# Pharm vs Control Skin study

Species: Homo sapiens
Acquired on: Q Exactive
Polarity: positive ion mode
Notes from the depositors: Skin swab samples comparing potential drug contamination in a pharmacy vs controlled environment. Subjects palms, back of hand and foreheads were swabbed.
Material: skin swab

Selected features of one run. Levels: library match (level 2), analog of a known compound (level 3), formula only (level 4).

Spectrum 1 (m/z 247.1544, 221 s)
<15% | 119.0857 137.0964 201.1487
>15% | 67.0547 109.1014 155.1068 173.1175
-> C12H23O5+; most likely C12H22O5 as [M+H]+. No structure assigned.
Peak assignments: 67.0547 C5H7+ (C7H16O5 lost) | 109.1014 C8H13+ (C4H10O5 lost) | 119.0857 C9H11+ (C3H12O5 lost) | 137.0964 C9H13O+ (C3H10O4 lost) | 155.1068 C9H15O2+ (C3H8O3 lost) | 173.1175 C9H17O3+ (C3H6O2 lost) | 201.1487 C11H21O3+ (CH2O2 lost)

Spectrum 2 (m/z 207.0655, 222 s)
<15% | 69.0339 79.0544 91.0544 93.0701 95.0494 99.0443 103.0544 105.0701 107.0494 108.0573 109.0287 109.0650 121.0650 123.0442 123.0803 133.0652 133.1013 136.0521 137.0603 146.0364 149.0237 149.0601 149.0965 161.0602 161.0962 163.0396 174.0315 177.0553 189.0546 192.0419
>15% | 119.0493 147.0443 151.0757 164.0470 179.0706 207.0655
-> C11H11O4+; most likely C11H10O4 as [M+H]+. No structure assigned.
Peak assignments: 69.0339 C4H5O+ (C7H6O3 lost) | 79.0544 C6H7+ (C5H4O4 lost) | 91.0544 C7H7+ (C4H4O4 lost) | 93.0701 C7H9+ (C4H2O4 lost) | 95.0494 C6H7O+ (C5H4O3 lost) | 99.0443 C5H7O2+ (C6H4O2 lost) | 103.0544 C8H7+ (C3H4O4 lost) | 105.0701 C8H9+ (C3H2O4 lost) | 107.0494 C7H7O+ (C4H4O3 lost) | 109.0287 C6H5O2+ (C5H6O2 lost) | 109.0650 C7H9O+ (C4H2O3 lost) | 119.0493 C8H7O+ (C3H4O3 lost) | 121.0650 C8H9O+ (C3H2O3 lost) | 123.0442 C7H7O2+ (C4H4O2 lost) | 133.0652 C9H9O+ (C2H2O3 lost) | 136.0521 C8H8O2+• | 137.0603 C8H9O2+ (C3H2O2 lost) | 147.0443 C9H7O2+ (C2H4O2 lost) | 149.0237 C8H5O3+ (C3H6O lost) | 149.0601 C9H9O2+ (C2H2O2 lost) | 151.0757 C9H11O2+ (C2O2 lost) | 161.0602 C10H9O2+ (CH2O2 lost) | 163.0396 C9H7O3+ (C2H4O lost) | 164.0470 C9H8O3+• | 174.0315 C10H6O3+• | 177.0553 C10H9O3+ (CH2O lost) | 179.0706 C10H11O3+ (CO lost) | 189.0546 C11H9O3+ (H2O lost) | 192.0419 C10H8O4+• | 207.0655 C11H11O4+ (precursor)

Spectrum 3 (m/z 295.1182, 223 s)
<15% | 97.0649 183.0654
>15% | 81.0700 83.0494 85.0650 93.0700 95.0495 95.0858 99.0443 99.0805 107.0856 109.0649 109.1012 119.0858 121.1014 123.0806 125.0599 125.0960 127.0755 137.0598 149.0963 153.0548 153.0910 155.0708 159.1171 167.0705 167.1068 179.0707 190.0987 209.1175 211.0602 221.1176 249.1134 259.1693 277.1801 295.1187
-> Tentative composition C15H19O6+.
Ranked candidates for C15H18O6 [M+H]+: Tutin, C=C(C)C1C2OC(=O)C1C1(O)C3OC3C3(CO3)C1(C)C2O 11% | Corianin, C=C(C)C1C2OC(=O)C1C1(O)C3OC3C3(O)COC2C31C 4% | none of these 85%
Peak assignments: 81.0700 C6H9+ | 83.0494 C5H7O+ | 85.0650 C5H9O+ | 93.0700 C7H9+ | 95.0495 C6H7O+ | 95.0858 C7H11+ | 97.0649 C6H9O+ (C9H10O5 lost) | 99.0443 C5H7O2+ (C10H12O4 lost) | 99.0805 C6H11O+ (C9H8O5 lost) | 107.0856 C8H11+ (C7H8O6 lost) | 109.0649 C7H9O+ (C8H10O5 lost) | 109.1012 C8H13+ (C7H6O6 lost) | 119.0858 C9H11+ (C6H8O6 lost) | 121.1014 C9H13+ (C6H6O6 lost) | 125.0599 C7H9O2+ (C8H10O4 lost) | 125.0960 C8H13O+ (C7H6O5 lost) | 127.0755 C7H11O2+ (C8H8O4 lost) | 137.0598 C8H9O2+ (C7H10O4 lost) | 149.0963 C10H13O+ (C5H6O5 lost) | 153.0548 C8H9O3+ (C7H10O3 lost) | 153.0910 C9H13O2+ (C6H6O4 lost) | 155.0708 C8H11O3+ (C7H8O3 lost) | 159.1171 C12H15+ (C3H4O6 lost) | 167.0705 C9H11O3+ (C6H8O3 lost) | 167.1068 C10H15O2+ (C5H4O4 lost) | 179.0707 C10H11O3+ (C5H8O3 lost) | 183.0654 C9H11O4+ (C6H8O2 lost) | 190.0987 C12H14O2+• | 209.1175 C12H17O3+ (C3H2O3 lost) | 211.0602 C10H11O5+ (C5H8O lost) | 221.1176 C13H17O3+ (C2H2O3 lost) | 249.1134 C14H17O4+ (CH2O2 lost) | 295.1187 C15H19O6+ (precursor)

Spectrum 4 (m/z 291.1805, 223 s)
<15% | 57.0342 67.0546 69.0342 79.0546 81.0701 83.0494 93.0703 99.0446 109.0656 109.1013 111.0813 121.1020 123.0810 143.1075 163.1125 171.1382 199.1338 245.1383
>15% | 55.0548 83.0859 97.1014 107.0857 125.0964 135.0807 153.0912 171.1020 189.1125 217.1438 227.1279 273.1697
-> C14H27O6+; most likely C14H26O6 as [M+H]+. No structure assigned.
Ranked candidates for C14H26O6 [M+H]+: 9-O-(2,3-dihydroxypropyl) 1-O-ethyl nonanedioate, CCOC(=O)CCCCCCCC(=O)OCC(O)CO (in silico) 18% | none of these 82%
Peak assignments: 55.0548 C4H7+ | 57.0342 C3H5O+ | 67.0546 C5H7+ | 69.0342 C4H5O+ | 79.0546 C6H7+ | 81.0701 C6H9+ | 83.0494 C5H7O+ | 83.0859 C6H11+ | 93.0703 C7H9+ (C7H18O6 lost) | 97.1014 C7H13+ (C7H14O6 lost) | 99.0446 C5H7O2+ (C9H20O4 lost) | 107.0857 C8H11+ (C6H16O6 lost) | 109.0656 C7H9O+ (C7H18O5 lost) | 109.1013 C8H13+ (C6H14O6 lost) | 111.0813 C7H11O+ (C7H16O5 lost) | 121.1020 C9H13+ (C5H14O6 lost) | 125.0964 C8H13O+ (C6H14O5 lost) | 135.0807 C9H11O+ (C5H16O5 lost) | 143.1075 C8H15O2+ (C6H12O4 lost) | 153.0912 C9H13O2+ (C5H14O4 lost) | 163.1125 C11H15O+ (C3H12O5 lost) | 171.1020 C9H15O3+ (C5H12O3 lost) | 171.1382 C10H19O2+ (C4H8O4 lost) | 189.1125 C9H17O4+ (C5H10O2 lost) | 199.1338 C11H19O3+ (C3H8O3 lost) | 217.1438 C11H21O4+ (C3H6O2 lost) | 227.1279 C12H19O4+ (C2H8O2 lost) | 245.1383 C12H21O5+ (C2H6O lost) | 273.1697 C14H25O5+ (H2O lost)

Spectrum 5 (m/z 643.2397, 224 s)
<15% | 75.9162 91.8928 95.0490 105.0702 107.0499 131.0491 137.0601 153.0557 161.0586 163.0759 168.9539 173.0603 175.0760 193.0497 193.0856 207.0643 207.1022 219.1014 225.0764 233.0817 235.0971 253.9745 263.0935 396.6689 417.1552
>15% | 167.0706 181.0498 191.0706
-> Formula C33H38O13, ion [M+H]+. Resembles HDPP-syringaresinol (COc1cc(C(=O)C(CO)Oc2c(OC)cc(C3OCC4C(c5cc(OC)c(O)c(OC)c5)OCC34)cc2OC)cc(OC)c1O) but not peak for peak; possibly an isomer.
Peak assignments: 107.0499 C7H7O+ | 131.0491 C9H7O+ | 137.0601 C8H9O2+ | 153.0557 C8H9O3+ | 163.0759 C10H11O2+ | 167.0706 C9H11O3+ | 173.0603 C11H9O2+ | 175.0760 C11H11O2+ | 181.0498 C9H9O4+ | 191.0706 C11H11O3+ | 193.0856 C11H13O3+ | 219.1014 C13H15O3+ | 225.0764 C11H13O5+ | 233.0817 C13H13O4+ | 235.0971 C13H15O4+ | 417.1552 C22H25O8+

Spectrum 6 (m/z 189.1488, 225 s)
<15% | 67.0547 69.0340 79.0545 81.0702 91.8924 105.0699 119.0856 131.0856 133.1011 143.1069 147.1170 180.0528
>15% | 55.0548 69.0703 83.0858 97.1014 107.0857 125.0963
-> C10H21O3+; most likely C10H20O3 as [M+H]+. No structure assigned.
Peak assignments: 55.0548 C4H7+ (C6H14O3 lost) | 67.0547 C5H7+ (C5H14O3 lost) | 69.0340 C4H5O+ (C6H16O2 lost) | 69.0703 C5H9+ (C5H12O3 lost) | 79.0545 C6H7+ (C4H14O3 lost) | 81.0702 C6H9+ (C4H12O3 lost) | 83.0858 C6H11+ (C4H10O3 lost) | 97.1014 C7H13+ (C3H8O3 lost) | 105.0699 C8H9+ (C2H12O3 lost) | 107.0857 C8H11+ (C2H10O3 lost) | 119.0856 C9H11+ (CH10O3 lost) | 125.0963 C8H13O+ (C2H8O2 lost) | 143.1069 C8H15O2+ (C2H6O lost)

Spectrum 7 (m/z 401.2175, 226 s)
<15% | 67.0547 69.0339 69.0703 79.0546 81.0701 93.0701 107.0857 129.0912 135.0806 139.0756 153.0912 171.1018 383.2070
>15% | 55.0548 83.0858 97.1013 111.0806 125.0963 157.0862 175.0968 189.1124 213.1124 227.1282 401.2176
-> Tentative composition C20H33O8+.
Peak assignments: 55.0548 C4H7+ | 67.0547 C5H7+ | 69.0339 C4H5O+ | 69.0703 C5H9+ | 79.0546 C6H7+ | 81.0701 C6H9+ | 83.0858 C6H11+ | 93.0701 C7H9+ | 97.1013 C7H13+ | 107.0857 C8H11+ | 111.0806 C7H11O+ | 125.0963 C8H13O+ | 129.0912 C7H13O2+ | 135.0806 C9H11O+ | 139.0756 C8H11O2+ | 153.0912 C9H13O2+ | 157.0862 C8H13O3+ | 171.1018 C9H15O3+ | 175.0968 C8H15O4+ | 189.1124 C9H17O4+ | 213.1124 C11H17O4+ (C9H16O4 lost) | 227.1282 C12H19O4+ (C8H14O4 lost) | 383.2070 C20H31O7+ (H2O lost) | 401.2176 C20H33O8+ (precursor)

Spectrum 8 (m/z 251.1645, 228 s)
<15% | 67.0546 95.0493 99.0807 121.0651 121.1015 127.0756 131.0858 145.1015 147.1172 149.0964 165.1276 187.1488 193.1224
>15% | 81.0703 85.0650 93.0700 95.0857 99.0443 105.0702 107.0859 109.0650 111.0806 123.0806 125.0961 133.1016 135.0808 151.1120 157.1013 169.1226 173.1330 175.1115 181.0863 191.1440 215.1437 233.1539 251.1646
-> C15H23O3+; most likely C15H22O3 as [M+H]+. No structure assigned.
Peak assignments: 67.0546 C5H7+ (C10H16O3 lost) | 81.0703 C6H9+ (C9H14O3 lost) | 85.0650 C5H9O+ (C10H14O2 lost) | 93.0700 C7H9+ (C8H14O3 lost) | 95.0493 C6H7O+ (C9H16O2 lost) | 95.0857 C7H11+ (C8H12O3 lost) | 99.0443 C5H7O2+ (C10H16O lost) | 99.0807 C6H11O+ (C9H12O2 lost) | 105.0702 C8H9+ (C7H14O3 lost) | 107.0859 C8H11+ (C7H12O3 lost) | 109.0650 C7H9O+ (C8H14O2 lost) | 111.0806 C7H11O+ (C8H12O2 lost) | 121.0651 C8H9O+ (C7H14O2 lost) | 121.1015 C9H13+ (C6H10O3 lost) | 125.0961 C8H13O+ (C7H10O2 lost) | 127.0756 C7H11O2+ (C8H12O lost) | 131.0858 C10H11+ (C5H12O3 lost) | 133.1016 C10H13+ (C5H10O3 lost) | 135.0808 C9H11O+ (C6H12O2 lost) | 145.1015 C11H13+ (C4H10O3 lost) | 147.1172 C11H15+ (C4H8O3 lost) | 149.0964 C10H13O+ (C5H10O2 lost) | 151.1120 C10H15O+ (C5H8O2 lost) | 157.1013 C12H13+ (C3H10O3 lost) | 165.1276 C11H17O+ (C4H6O2 lost) | 169.1226 C10H17O2+ (C5H6O lost) | 173.1330 C13H17+ (C2H6O3 lost) | 175.1115 C12H15O+ (C3H8O2 lost) | 181.0863 C10H13O3+ (C5H10 lost) | 187.1488 C14H19+ (CH2O2 + H2O lost) | 191.1440 C13H19O+ (C2H4O2 lost) | 193.1224 C12H17O2+ (C3H6O lost) | 215.1437 C15H19O+ (2 H2O lost) | 233.1539 C15H21O2+ (H2O lost) | 251.1646 C15H23O3+ (precursor)

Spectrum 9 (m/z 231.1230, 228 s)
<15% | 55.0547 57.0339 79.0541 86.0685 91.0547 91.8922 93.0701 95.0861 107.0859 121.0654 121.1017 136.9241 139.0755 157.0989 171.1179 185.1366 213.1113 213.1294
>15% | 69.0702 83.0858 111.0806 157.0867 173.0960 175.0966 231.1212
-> Composition C11H19O5+; not identified further.
Peak assignments: 55.0547 C4H7+ (C7H12O5 lost) | 57.0339 C3H5O+ (C8H14O4 lost) | 69.0702 C5H9+ (C6H10O5 lost) | 79.0541 C6H7+ (C5H12O5 lost) | 83.0858 C6H11+ (C5H8O5 lost) | 91.0547 C7H7+ (C4H12O5 lost) | 93.0701 C7H9+ (C4H10O5 lost) | 95.0861 C7H11+ (C4H8O5 lost) | 107.0859 C8H11+ (C3H8O5 lost) | 111.0806 C7H11O+ (C4H8O4 lost) | 121.0654 C8H9O+ (C3H10O4 lost) | 121.1017 C9H13+ (C2H6O5 lost) | 139.0755 C8H11O2+ (C3H8O3 lost) | 157.0867 C8H13O3+ (C3H6O2 lost) | 175.0966 C8H15O4+ (C3H4O lost) | 231.1212 C11H19O5+ (precursor)

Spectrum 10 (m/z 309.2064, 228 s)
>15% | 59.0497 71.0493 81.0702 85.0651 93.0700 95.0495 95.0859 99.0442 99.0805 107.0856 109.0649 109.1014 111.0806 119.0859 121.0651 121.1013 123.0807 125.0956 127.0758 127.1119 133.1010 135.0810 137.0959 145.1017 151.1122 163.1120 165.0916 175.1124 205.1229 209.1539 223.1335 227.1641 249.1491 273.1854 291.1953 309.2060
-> Composition C18H29O4+; not identified further.
Peak assignments: 59.0497 C3H7O+ | 71.0493 C4H7O+ | 81.0702 C6H9+ | 85.0651 C5H9O+ | 93.0700 C7H9+ | 95.0495 C6H7O+ | 95.0859 C7H11+ | 99.0442 C5H7O2+ | 99.0805 C6H11O+ | 107.0856 C8H11+ | 109.0649 C7H9O+ | 109.1014 C8H13+ | 111.0806 C7H11O+ (C11H18O3 lost) | 119.0859 C9H11+ (C9H18O4 lost) | 121.0651 C8H9O+ (C10H20O3 lost) | 121.1013 C9H13+ (C9H16O4 lost) | 125.0956 C8H13O+ (C10H16O3 lost) | 127.0758 C7H11O2+ (C11H18O2 lost) | 127.1119 C8H15O+ (C10H14O3 lost) | 133.1010 C10H13+ (C8H16O4 lost) | 135.0810 C9H11O+ (C9H18O3 lost) | 137.0959 C9H13O+ (C9H16O3 lost) | 145.1017 C11H13+ (C7H16O4 lost) | 151.1122 C10H15O+ (C8H14O3 lost) | 163.1120 C11H15O+ (C7H14O3 lost) | 165.0916 C10H13O2+ (C8H16O2 lost) | 175.1124 C12H15O+ (C6H14O3 lost) | 205.1229 C13H17O2+ (C5H12O2 lost) | 209.1539 C13H21O2+ (C5H8O2 lost) | 223.1335 C13H19O3+ (C5H10O lost) | 227.1641 C13H23O3+ (C5H6O lost) | 249.1491 C15H21O3+ (C3H8O lost) | 273.1854 C18H25O2+ (2 H2O lost) | 291.1953 C18H27O3+ (H2O lost) | 309.2060 C18H29O4+ (precursor)

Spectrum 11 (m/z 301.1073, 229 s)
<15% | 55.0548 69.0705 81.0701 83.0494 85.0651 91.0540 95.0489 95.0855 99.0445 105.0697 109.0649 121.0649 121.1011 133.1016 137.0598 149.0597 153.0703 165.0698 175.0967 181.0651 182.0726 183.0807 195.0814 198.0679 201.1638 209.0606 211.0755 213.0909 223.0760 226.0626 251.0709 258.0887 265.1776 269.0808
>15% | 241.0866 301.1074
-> C17H17O5+; most likely C17H16O5 as [M+H]+. No structure assigned.
Ranked candidates for C17H16O5 [M+H]+: COc1cc(C=Cc2cc(C=O)c(O)c(OC)c2)ccc1O 8% | COc1cc(C=Cc2cc(C=O)cc(OC)c2O)ccc1O (in silico) 4% | none of these 88%
Peak assignments: 55.0548 C4H7+ | 69.0705 C5H9+ | 81.0701 C6H9+ | 83.0494 C5H7O+ | 85.0651 C5H9O+ | 91.0540 C7H7+ | 95.0489 C6H7O+ | 95.0855 C7H11+ | 99.0445 C5H7O2+ | 105.0697 C8H9+ (C9H8O5 lost) | 109.0649 C7H9O+ (C10H8O4 lost) | 121.0649 C8H9O+ (C9H8O4 lost) | 121.1011 C9H13+ (C8H4O5 lost) | 133.1016 C10H13+ (C7H4O5 lost) | 137.0598 C8H9O2+ (C9H8O3 lost) | 149.0597 C9H9O2+ (C8H8O3 lost) | 153.0703 C12H9+ (C5H8O5 lost) | 165.0698 C13H9+ (C4H8O5 lost) | 181.0651 C13H9O+ (C4H8O4 lost) | 182.0726 C13H10O+• | 183.0807 C13H11O+ (C4H6O4 lost) | 195.0814 C14H11O+ (C3H6O4 lost) | 198.0679 C13H10O2+• | 209.0606 C14H9O2+ (C3H8O3 lost) | 211.0755 C14H11O2+ (C3H6O3 lost) | 213.0909 C14H13O2+ (C3H4O3 lost) | 223.0760 C15H11O2+ (C2H6O3 lost) | 226.0626 C14H10O3+• | 241.0866 C15H13O3+ (C2H4O2 lost) | 251.0709 C16H11O3+ (CH6O2 lost) | 258.0887 C15H14O4+• | 269.0808 C16H13O4+ (CH4O lost) | 301.1074 C17H17O5+ (precursor)

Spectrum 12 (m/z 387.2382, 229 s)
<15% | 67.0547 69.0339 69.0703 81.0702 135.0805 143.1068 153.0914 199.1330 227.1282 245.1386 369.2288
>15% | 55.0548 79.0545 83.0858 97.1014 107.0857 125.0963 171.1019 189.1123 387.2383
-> Composition C20H35O7+; not identified further.
Peak assignments: 55.0548 C4H7+ | 67.0547 C5H7+ | 69.0339 C4H5O+ | 69.0703 C5H9+ | 79.0545 C6H7+ | 81.0702 C6H9+ | 83.0858 C6H11+ | 97.1014 C7H13+ | 107.0857 C8H11+ | 125.0963 C8H13O+ | 135.0805 C9H11O+ | 143.1068 C8H15O2+ | 153.0914 C9H13O2+ | 171.1019 C9H15O3+ | 189.1123 C9H17O4+ (C11H18O3 lost) | 199.1330 C11H19O3+ (C9H16O4 lost) | 227.1282 C12H19O4+ (C8H16O3 lost) | 245.1386 C12H21O5+ (C8H14O2 lost) | 369.2288 C20H33O6+ (H2O lost) | 387.2383 C20H35O7+ (precursor)
